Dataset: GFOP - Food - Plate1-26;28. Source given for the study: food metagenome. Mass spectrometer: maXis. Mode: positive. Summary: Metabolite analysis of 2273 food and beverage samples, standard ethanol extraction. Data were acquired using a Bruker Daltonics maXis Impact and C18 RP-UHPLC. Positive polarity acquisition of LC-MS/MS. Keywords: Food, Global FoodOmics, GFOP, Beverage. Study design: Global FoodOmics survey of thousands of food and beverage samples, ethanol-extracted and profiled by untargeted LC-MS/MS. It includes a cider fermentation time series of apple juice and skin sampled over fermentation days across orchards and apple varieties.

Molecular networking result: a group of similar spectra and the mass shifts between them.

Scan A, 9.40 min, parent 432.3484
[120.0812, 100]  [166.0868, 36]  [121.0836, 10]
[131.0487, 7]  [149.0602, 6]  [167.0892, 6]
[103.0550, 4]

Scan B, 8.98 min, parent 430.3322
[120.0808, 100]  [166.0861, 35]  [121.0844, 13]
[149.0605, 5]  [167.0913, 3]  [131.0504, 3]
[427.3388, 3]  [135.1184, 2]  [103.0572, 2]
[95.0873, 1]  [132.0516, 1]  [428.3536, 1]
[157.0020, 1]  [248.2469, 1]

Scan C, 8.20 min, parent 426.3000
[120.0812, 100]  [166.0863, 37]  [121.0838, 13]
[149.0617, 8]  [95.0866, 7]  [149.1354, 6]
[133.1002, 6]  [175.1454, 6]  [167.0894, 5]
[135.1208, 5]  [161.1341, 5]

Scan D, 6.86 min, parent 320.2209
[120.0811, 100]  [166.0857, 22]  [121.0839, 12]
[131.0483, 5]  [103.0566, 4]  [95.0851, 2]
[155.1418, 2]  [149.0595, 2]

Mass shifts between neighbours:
D to B: +110.1112, +C8H14
B to A: +2.0162, +H2
C to B: +4.0322, +H4

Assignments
D: [M+H]+, C19H29NO3, CCCCCCCCCC(=O)NC(Cc1ccccc1)C(=O)O, Phe-C10:0 [level 2]
B: Assigned ions: 166.0861 C9H12NO2+, 149.0605 C9H9O2+, 120.0808 C8H10N+. C27H44NO3+; most likely C27H43NO3 as [M+H]+. No structure assigned. Class: Carboxylic acids and derivatives.
A: Level 2: C27H45NO3 | [M+H]+ | CCCCCCCCCCCCCCCCCC(=O)NC(Cc1ccccc1)C(=O)O Chain, branch and double-bond positions are not determined.
C: C27H39NO3, seen as [M+H]+: FA 18:3 amide of phenylalanine. Compound class: N-acyl amide.
